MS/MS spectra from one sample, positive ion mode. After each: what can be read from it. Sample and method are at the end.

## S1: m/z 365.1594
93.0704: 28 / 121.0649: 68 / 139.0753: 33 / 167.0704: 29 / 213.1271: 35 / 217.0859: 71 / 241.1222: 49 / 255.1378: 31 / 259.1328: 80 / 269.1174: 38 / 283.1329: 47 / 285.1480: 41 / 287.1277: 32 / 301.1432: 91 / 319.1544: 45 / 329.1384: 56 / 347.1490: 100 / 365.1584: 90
Ion formula C19H25O7+; adduct and structure open. Retention time: 304 s.
Annotated peaks: 365.1584: C19H25O7+ precursor | 347.1490: C19H23O6+ (H2O lost) | 329.1384: C19H21O5+ (2 H2O lost) | 319.1544: C18H23O5+ (CH2O2 lost) | 301.1432: C18H21O4+ (CH2O2 + H2O lost) | 287.1277: C17H19O4+ (C2H6O3 lost) | 285.1480: C18H21O3+ (CH4O4 lost) | 283.1329: C18H19O3+ (CH6O4 lost) | 269.1174: C17H17O3+ (C2H8O4 lost) | 259.1328: C16H19O3+ | 255.1378: C17H19O2+ | 241.1222: C16H17O2+ | 217.0859: C13H13O3+ | 213.1271: C15H17O+ | 167.0704: C9H11O3+ | 139.0753: C8H11O2+ | 121.0649: C8H9O+ | 93.0704: C7H9+

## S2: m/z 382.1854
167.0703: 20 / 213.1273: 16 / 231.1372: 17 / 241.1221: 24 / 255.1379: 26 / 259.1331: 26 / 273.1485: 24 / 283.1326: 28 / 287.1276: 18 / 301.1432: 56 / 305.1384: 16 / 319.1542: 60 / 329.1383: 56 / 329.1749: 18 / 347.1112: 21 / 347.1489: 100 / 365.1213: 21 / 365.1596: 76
C19H28NO7+; most likely C19H24O7 as [M+NH4]+. No structure assigned. Retention time: 305 s.
Annotated peaks: 365.1596: C19H25O7+ (NH3 lost) | 347.1489: C19H23O6+ (H2O + NH3 lost) | 329.1383: C19H21O5+ (2 H2O + NH3 lost) | 319.1542: C18H23O5+ (CH5NO2 lost) | 305.1384: C17H21O5+ (C2H7NO2 lost) | 301.1432: C18H21O4+ (CH7NO3 lost) | 287.1276: C17H19O4+ (C2H9NO3 lost) | 283.1326: C18H19O3+ (CH9NO4 lost) | 273.1485: C17H21O3+ | 259.1331: C16H19O3+ | 255.1379: C17H19O2+ | 241.1221: C16H17O2+ | 213.1273: C15H17O+ | 167.0703: C9H11O3+

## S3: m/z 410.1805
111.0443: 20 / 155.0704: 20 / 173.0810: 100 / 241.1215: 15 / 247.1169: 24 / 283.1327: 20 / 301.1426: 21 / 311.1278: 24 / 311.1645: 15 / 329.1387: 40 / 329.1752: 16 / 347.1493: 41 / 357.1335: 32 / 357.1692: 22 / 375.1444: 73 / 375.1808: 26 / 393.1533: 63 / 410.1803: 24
C20H28NO8+; most likely C20H24O8 as [M+NH4]+. No structure assigned. Retention time: 306 s.
Annotated peaks: 410.1803: C20H28NO8+ precursor | 375.1444: C20H23O7+ (H2O + NH3 lost) | 357.1335: C20H21O6+ (2 H2O + NH3 lost) | 347.1493: C19H23O6+ (CH5NO2 lost) | 329.1387: C19H21O5+ (CH7NO3 lost) | 311.1278: C19H19O4+ (CH9NO4 lost) | 283.1327: C18H19O3+ | 173.0810: C8H13O4+ | 155.0704: C8H11O3+ | 111.0443: C6H7O2+

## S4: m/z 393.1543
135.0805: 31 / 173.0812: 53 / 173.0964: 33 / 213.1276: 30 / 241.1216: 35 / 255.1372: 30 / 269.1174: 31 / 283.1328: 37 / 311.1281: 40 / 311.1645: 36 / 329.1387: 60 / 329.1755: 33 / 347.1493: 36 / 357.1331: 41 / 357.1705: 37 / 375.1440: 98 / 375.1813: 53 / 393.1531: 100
Ion formula C20H25O8+; adduct and structure open. Retention time: 306 s.
Annotated peaks: 393.1531: C20H25O8+ precursor | 375.1440: C20H23O7+ (H2O lost) | 357.1331: C20H21O6+ (2 H2O lost) | 347.1493: C19H23O6+ (CH2O2 lost) | 329.1387: C19H21O5+ (CH2O2 + H2O lost) | 311.1281: C19H19O4+ (CH6O4 lost) | 283.1328: C18H19O3+ | 269.1174: C17H17O3+ | 213.1276: C15H17O+ | 173.0964: C12H13O+ | 173.0812: C8H13O4+ | 135.0805: C9H11O+

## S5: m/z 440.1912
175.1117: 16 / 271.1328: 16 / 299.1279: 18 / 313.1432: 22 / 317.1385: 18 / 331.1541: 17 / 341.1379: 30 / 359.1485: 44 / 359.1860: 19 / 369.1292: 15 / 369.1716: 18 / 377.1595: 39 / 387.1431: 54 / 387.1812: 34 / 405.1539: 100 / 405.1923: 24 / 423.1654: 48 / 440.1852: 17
C21H30NO9+; most likely C21H26O9 as [M+NH4]+. No structure assigned. Retention time: 307 s.
Annotated peaks: 423.1654: C21H27O9+ (NH3 lost) | 405.1539: C21H25O8+ (H2O + NH3 lost) | 377.1595: C20H25O7+ (CH5NO2 lost) | 359.1485: C20H23O6+ (CH7NO3 lost) | 341.1379: C20H21O5+ (CH9NO4 lost) | 331.1541: C19H23O5+ | 317.1385: C18H21O5+ | 313.1432: C19H21O4+ | 299.1279: C18H19O4+ | 271.1328: C17H19O3+ | 175.1117: C12H15O+

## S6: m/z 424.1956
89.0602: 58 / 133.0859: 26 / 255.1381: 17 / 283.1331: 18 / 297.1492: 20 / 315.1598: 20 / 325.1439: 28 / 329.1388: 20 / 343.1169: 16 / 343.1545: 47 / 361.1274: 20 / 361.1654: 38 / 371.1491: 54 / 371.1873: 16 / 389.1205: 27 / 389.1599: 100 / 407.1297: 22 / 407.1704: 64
C21H30NO8+; most likely C21H26O8 as [M+NH4]+. No structure assigned. Retention time: 308 s.
Annotated peaks: 407.1704: C21H27O8+ (NH3 lost) | 389.1599: C21H25O7+ (H2O + NH3 lost) | 371.1491: C21H23O6+ (2 H2O + NH3 lost) | 361.1654: C20H25O6+ (CH5NO2 lost) | 343.1545: C20H23O5+ (CH7NO3 lost) | 329.1388: C19H21O5+ (C2H9NO3 lost) | 325.1439: C20H21O4+ (CH9NO4 lost) | 315.1598: C19H23O4+ | 297.1492: C19H21O3+ | 283.1331: C18H19O3+ | 255.1381: C17H19O2+ | 133.0859: C6H13O3+ | 89.0602: C4H9O2+

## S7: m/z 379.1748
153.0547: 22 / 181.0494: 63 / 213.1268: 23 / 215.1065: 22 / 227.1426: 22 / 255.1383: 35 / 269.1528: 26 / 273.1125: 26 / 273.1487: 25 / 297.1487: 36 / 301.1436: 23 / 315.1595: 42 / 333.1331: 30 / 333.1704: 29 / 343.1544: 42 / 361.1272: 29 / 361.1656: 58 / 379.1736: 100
Ion formula C20H27O7+; adduct and structure open. Retention time: 308 s.
Annotated peaks: 379.1736: C20H27O7+ precursor | 361.1656: C20H25O6+ (H2O lost) | 343.1544: C20H23O5+ (2 H2O lost) | 333.1704: C19H25O5+ (CH2O2 lost) | 333.1331: C18H21O6+ (C2H6O lost) | 315.1595: C19H23O4+ (CH2O2 + H2O lost) | 301.1436: C18H21O4+ (C2H6O3 lost) | 297.1487: C19H21O3+ (CH6O4 lost) | 273.1487: C17H21O3+ | 273.1125: C16H17O4+ | 255.1383: C17H19O2+ | 227.1426: C16H19O+ | 215.1065: C14H15O2+ | 213.1268: C15H17O+ | 181.0494: C9H9O4+ | 153.0547: C8H9O3+

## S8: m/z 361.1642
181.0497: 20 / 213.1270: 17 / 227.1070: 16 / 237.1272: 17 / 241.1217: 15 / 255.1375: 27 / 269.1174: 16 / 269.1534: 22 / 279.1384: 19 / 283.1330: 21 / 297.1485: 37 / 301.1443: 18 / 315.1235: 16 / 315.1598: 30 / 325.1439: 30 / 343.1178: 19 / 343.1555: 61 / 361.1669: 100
Ion formula C20H25O6+; adduct and structure open. Retention time: 309 s.
Annotated peaks: 361.1669: C20H25O6+ precursor | 343.1555: C20H23O5+ (H2O lost) | 325.1439: C20H21O4+ (2 H2O lost) | 315.1598: C19H23O4+ (CH2O2 lost) | 315.1235: C18H19O5+ (C2H6O lost) | 301.1443: C18H21O4+ (C2H4O2 lost) | 297.1485: C19H21O3+ (CH2O2 + H2O lost) | 283.1330: C18H19O3+ (C2H6O3 lost) | 279.1384: C19H19O2+ (CH6O4 lost) | 269.1534: C18H21O2+ (C2H4O4 lost) | 269.1174: C17H17O3+ (C3H8O3 lost) | 255.1375: C17H19O2+ | 237.1272: C17H17O+ | 227.1070: C15H15O2+ | 213.1270: C15H17O+ | 181.0497: C9H9O4+

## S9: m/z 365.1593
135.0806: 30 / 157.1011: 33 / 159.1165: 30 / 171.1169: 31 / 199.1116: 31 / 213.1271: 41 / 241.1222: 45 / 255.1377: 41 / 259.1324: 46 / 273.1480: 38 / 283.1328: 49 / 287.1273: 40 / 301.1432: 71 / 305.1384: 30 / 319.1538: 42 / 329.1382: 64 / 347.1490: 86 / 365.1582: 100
Ion formula C19H25O7+; adduct and structure open. Retention time: 310 s.
Annotated peaks: 365.1582: C19H25O7+ precursor | 347.1490: C19H23O6+ (H2O lost) | 329.1382: C19H21O5+ (2 H2O lost) | 319.1538: C18H23O5+ (CH2O2 lost) | 305.1384: C17H21O5+ (C2H4O2 lost) | 301.1432: C18H21O4+ (CH2O2 + H2O lost) | 287.1273: C17H19O4+ (C2H6O3 lost) | 283.1328: C18H19O3+ (CH6O4 lost) | 273.1480: C17H21O3+ (C2H4O4 lost) | 259.1324: C16H19O3+ | 255.1377: C17H19O2+ | 241.1222: C16H17O2+ | 213.1271: C15H17O+ | 199.1116: C14H15O+ | 171.1169: C13H15+ | 159.1165: C12H15+ | 157.1011: C12H13+ | 135.0806: C9H11O+

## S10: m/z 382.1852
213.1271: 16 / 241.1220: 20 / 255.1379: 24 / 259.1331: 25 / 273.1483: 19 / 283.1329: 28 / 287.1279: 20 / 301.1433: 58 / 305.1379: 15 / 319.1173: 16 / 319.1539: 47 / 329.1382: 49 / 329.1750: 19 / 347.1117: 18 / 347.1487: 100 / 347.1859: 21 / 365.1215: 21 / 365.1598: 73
C19H28NO7+; most likely C19H24O7 as [M+NH4]+. No structure assigned. Retention time: 312 s.
Annotated peaks: 365.1598: C19H25O7+ (NH3 lost) | 347.1487: C19H23O6+ (H2O + NH3 lost) | 329.1382: C19H21O5+ (2 H2O + NH3 lost) | 319.1539: C18H23O5+ (CH5NO2 lost) | 319.1173: C17H19O6+ (C2H9NO lost) | 305.1379: C17H21O5+ (C2H7NO2 lost) | 301.1433: C18H21O4+ (CH7NO3 lost) | 287.1279: C17H19O4+ (C2H9NO3 lost) | 283.1329: C18H19O3+ (CH9NO4 lost) | 273.1483: C17H21O3+ | 259.1331: C16H19O3+ | 255.1379: C17H19O2+ | 241.1220: C16H17O2+ | 213.1271: C15H17O+

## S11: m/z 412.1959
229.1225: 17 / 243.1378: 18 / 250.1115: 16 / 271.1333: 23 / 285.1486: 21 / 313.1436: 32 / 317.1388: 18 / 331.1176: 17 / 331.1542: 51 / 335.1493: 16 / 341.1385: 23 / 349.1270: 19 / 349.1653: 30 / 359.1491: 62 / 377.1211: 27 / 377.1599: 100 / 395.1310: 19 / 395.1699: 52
C20H30NO8+; most likely C20H26O8 as [M+NH4]+. No structure assigned. Retention time: 312 s.
Annotated peaks: 395.1699: C20H27O8+ (NH3 lost) | 377.1599: C20H25O7+ (H2O + NH3 lost) | 359.1491: C20H23O6+ (2 H2O + NH3 lost) | 349.1653: C19H25O6+ (CH5NO2 lost) | 341.1385: C20H21O5+ (H9NO3 lost) | 335.1493: C18H23O6+ (C2H7NO2 lost) | 331.1542: C19H23O5+ (CH7NO3 lost) | 331.1176: C18H19O6+ (C2H11NO2 lost) | 317.1388: C18H21O5+ (C2H9NO3 lost) | 313.1436: C19H21O4+ (CH9NO4 lost) | 285.1486: C18H21O3+ | 271.1333: C17H19O3+ | 243.1378: C16H19O2+ | 229.1225: C15H17O2+

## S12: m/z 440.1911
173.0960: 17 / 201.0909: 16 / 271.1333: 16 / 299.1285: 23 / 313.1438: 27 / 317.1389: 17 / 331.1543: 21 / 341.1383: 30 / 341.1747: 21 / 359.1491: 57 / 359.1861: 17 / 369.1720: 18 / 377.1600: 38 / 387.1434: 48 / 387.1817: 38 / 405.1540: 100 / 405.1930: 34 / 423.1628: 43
C21H30NO9+; most likely C21H26O9 as [M+NH4]+. No structure assigned. Retention time: 313 s.
Annotated peaks: 405.1540: C21H25O8+ (H2O + NH3 lost) | 387.1434: C21H23O7+ (2 H2O + NH3 lost) | 377.1600: C20H25O7+ (CH5NO2 lost) | 359.1491: C20H23O6+ (CH7NO3 lost) | 341.1383: C20H21O5+ (CH9NO4 lost) | 331.1543: C19H23O5+ | 317.1389: C18H21O5+ | 313.1438: C19H21O4+ | 299.1285: C18H19O4+ | 271.1333: C17H19O3+ | 201.0909: C13H13O2+ | 173.0960: C12H13O+

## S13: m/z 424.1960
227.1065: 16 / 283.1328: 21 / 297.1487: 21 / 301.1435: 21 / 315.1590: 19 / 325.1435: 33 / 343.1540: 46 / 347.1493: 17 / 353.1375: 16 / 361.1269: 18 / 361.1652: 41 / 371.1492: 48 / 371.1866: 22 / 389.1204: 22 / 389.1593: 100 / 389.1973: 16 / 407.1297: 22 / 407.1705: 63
C21H30NO8+; most likely C21H26O8 as [M+NH4]+. No structure assigned. Retention time: 314 s.
Annotated peaks: 407.1705: C21H27O8+ (NH3 lost) | 389.1593: C21H25O7+ (H2O + NH3 lost) | 371.1492: C21H23O6+ (2 H2O + NH3 lost) | 361.1652: C20H25O6+ (CH5NO2 lost) | 347.1493: C19H23O6+ (C2H7NO2 lost) | 343.1540: C20H23O5+ (CH7NO3 lost) | 325.1435: C20H21O4+ (CH9NO4 lost) | 315.1590: C19H23O4+ | 301.1435: C18H21O4+ | 297.1487: C19H21O3+ | 283.1328: C18H19O3+ | 227.1065: C15H15O2+

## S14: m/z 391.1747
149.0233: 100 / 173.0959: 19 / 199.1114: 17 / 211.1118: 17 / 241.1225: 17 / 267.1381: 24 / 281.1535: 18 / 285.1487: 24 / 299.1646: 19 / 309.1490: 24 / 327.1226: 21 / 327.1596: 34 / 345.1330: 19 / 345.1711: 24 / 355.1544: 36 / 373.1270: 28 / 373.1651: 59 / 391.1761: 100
Ion formula C21H27O7+; adduct and structure open. Retention time: 314 s.
Annotated peaks: 391.1761: C21H27O7+ precursor | 373.1651: C21H25O6+ (H2O lost) | 355.1544: C21H23O5+ (2 H2O lost) | 345.1711: C20H25O5+ (CH2O2 lost) | 345.1330: C19H21O6+ (C2H6O lost) | 327.1596: C20H23O4+ (CH2O2 + H2O lost) | 327.1226: C19H19O5+ (C2H8O2 lost) | 309.1490: C20H21O3+ (CH6O4 lost) | 299.1646: C19H23O3+ (C2H4O4 lost) | 285.1487: C18H21O3+ | 281.1535: C19H21O2+ | 267.1381: C18H19O2+ | 241.1225: C16H17O2+ | 211.1118: C15H15O+ | 199.1114: C14H15O+ | 173.0959: C12H13O+ | 149.0233: C8H5O3+

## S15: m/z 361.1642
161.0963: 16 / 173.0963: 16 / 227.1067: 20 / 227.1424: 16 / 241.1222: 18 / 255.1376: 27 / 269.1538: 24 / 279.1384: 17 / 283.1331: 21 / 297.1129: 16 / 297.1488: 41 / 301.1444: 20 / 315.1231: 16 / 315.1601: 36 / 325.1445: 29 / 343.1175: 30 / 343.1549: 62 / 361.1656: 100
Ion formula C20H25O6+; adduct and structure open. Retention time: 315 s.
Annotated peaks: 361.1656: C20H25O6+ precursor | 343.1549: C20H23O5+ (H2O lost) | 325.1445: C20H21O4+ (2 H2O lost) | 315.1601: C19H23O4+ (CH2O2 lost) | 315.1231: C18H19O5+ (C2H6O lost) | 301.1444: C18H21O4+ (C2H4O2 lost) | 297.1488: C19H21O3+ (CH2O2 + H2O lost) | 297.1129: C18H17O4+ (C2H8O2 lost) | 283.1331: C18H19O3+ (C2H6O3 lost) | 279.1384: C19H19O2+ (CH6O4 lost) | 269.1538: C18H21O2+ (C2H4O4 lost) | 255.1376: C17H19O2+ | 241.1222: C16H17O2+ | 227.1067: C15H15O2+ | 173.0963: C12H13O+ | 161.0963: C11H13O+

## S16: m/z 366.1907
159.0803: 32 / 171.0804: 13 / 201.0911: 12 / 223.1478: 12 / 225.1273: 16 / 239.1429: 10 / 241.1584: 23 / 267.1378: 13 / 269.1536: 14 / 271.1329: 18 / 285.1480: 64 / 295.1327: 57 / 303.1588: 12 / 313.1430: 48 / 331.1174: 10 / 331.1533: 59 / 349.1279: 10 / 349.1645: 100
C19H28NO6+; most likely C19H24O6 as [M+NH4]+. No structure assigned. Retention time: 315 s.
Annotated peaks: 349.1645: C19H25O6+ (NH3 lost) | 313.1430: C19H21O4+ (2 H2O + NH3 lost) | 303.1588: C18H23O4+ (CH5NO2 lost) | 295.1327: C19H19O3+ (H9NO3 lost) | 285.1480: C18H21O3+ (CH7NO3 lost) | 271.1329: C17H19O3+ (C2H9NO3 lost) | 269.1536: C18H21O2+ (CH7NO4 lost) | 267.1378: C18H19O2+ (CH9NO4 lost) | 241.1584: C17H21O+ | 239.1429: C17H19O+ | 225.1273: C16H17O+ | 223.1478: C17H19+ | 201.0911: C13H13O2+ | 171.0804: C12H11O+ | 159.0803: C11H11O+
Ranked candidates for C19H24O6 [M+NH4]+: C=C(C)C1CC=C2C(=O)OC(CC3(C)CC(=O)C(CC(=O)C1)O3)C2O 0.10 | Abyssomicin I, CC1CCC(=O)C2=C3OC4(C)C(C)CC3(OC2=O)C(C=CC1O)C4O 0.08 | not listed 0.82

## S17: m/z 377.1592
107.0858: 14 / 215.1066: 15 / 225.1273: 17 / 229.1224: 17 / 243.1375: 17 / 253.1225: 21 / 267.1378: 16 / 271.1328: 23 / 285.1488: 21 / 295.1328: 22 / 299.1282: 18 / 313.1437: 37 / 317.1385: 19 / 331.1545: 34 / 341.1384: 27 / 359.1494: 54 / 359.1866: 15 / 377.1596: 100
Ion formula C20H25O7+; adduct and structure open. Retention time: 316 s.
Annotated peaks: 377.1596: C20H25O7+ precursor | 359.1494: C20H23O6+ (H2O lost) | 341.1384: C20H21O5+ (2 H2O lost) | 331.1545: C19H23O5+ (CH2O2 lost) | 317.1385: C18H21O5+ (C2H4O2 lost) | 313.1437: C19H21O4+ (CH2O2 + H2O lost) | 299.1282: C18H19O4+ (C2H6O3 lost) | 295.1328: C19H19O3+ (CH6O4 lost) | 285.1488: C18H21O3+ (C2H4O4 lost) | 271.1328: C17H19O3+ | 267.1378: C18H19O2+ | 253.1225: C17H17O2+ | 243.1375: C16H19O2+ | 229.1224: C15H17O2+ | 225.1273: C16H17O+ | 215.1066: C14H15O2+ | 107.0858: C8H11+

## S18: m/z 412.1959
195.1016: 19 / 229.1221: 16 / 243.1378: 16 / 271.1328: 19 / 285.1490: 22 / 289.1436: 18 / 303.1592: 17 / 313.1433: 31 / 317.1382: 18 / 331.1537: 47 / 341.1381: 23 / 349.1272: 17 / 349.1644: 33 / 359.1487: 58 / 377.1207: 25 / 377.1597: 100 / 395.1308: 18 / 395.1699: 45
C20H30NO8+; most likely C20H26O8 as [M+NH4]+. No structure assigned. Retention time: 318 s.
Annotated peaks: 395.1699: C20H27O8+ (NH3 lost) | 377.1597: C20H25O7+ (H2O + NH3 lost) | 359.1487: C20H23O6+ (2 H2O + NH3 lost) | 349.1644: C19H25O6+ (CH5NO2 lost) | 341.1381: C20H21O5+ (H9NO3 lost) | 331.1537: C19H23O5+ (CH7NO3 lost) | 317.1382: C18H21O5+ (C2H9NO3 lost) | 313.1433: C19H21O4+ (CH9NO4 lost) | 303.1592: C18H23O4+ | 289.1436: C17H21O4+ | 285.1490: C18H21O3+ | 271.1328: C17H19O3+ | 243.1378: C16H19O2+ | 229.1221: C15H17O2+ | 195.1016: C11H15O3+

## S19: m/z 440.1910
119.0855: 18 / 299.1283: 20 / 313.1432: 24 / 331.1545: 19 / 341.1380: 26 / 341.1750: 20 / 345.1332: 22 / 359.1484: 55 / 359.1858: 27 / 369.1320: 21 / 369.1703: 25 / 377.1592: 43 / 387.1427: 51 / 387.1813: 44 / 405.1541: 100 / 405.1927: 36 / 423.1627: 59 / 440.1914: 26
C21H30NO9+; most likely C21H26O9 as [M+NH4]+. No structure assigned. Retention time: 318 s.
Annotated peaks: 440.1914: C21H30NO9+ precursor | 405.1541: C21H25O8+ (H2O + NH3 lost) | 377.1592: C20H25O7+ (CH5NO2 lost) | 345.1332: C19H21O6+ (C2H9NO3 lost) | 341.1380: C20H21O5+ (CH9NO4 lost) | 331.1545: C19H23O5+ | 313.1432: C19H21O4+ | 299.1283: C18H19O4+ | 119.0855: C9H11+

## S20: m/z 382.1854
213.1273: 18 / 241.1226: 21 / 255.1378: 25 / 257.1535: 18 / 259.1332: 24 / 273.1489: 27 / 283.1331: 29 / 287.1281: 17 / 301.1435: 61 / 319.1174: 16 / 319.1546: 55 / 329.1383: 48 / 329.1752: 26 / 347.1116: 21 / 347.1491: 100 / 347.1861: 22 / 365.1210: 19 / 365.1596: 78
C19H28NO7+; most likely C19H24O7 as [M+NH4]+. No structure assigned. Retention time: 319 s.
Annotated peaks: 365.1596: C19H25O7+ (NH3 lost) | 347.1491: C19H23O6+ (H2O + NH3 lost) | 329.1383: C19H21O5+ (2 H2O + NH3 lost) | 319.1546: C18H23O5+ (CH5NO2 lost) | 319.1174: C17H19O6+ (C2H9NO lost) | 301.1435: C18H21O4+ (CH7NO3 lost) | 287.1281: C17H19O4+ (C2H9NO3 lost) | 283.1331: C18H19O3+ (CH9NO4 lost) | 273.1489: C17H21O3+ | 259.1332: C16H19O3+ | 257.1535: C17H21O2+ | 255.1378: C17H19O2+ | 241.1226: C16H17O2+ | 213.1273: C15H17O+

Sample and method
Source given for the study: environmental samples
MS platform: Q Exactive
Preparation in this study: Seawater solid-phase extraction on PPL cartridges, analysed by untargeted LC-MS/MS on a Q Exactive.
Extract: PPL solid-phase extraction
Material: coastal sea water DOM
Data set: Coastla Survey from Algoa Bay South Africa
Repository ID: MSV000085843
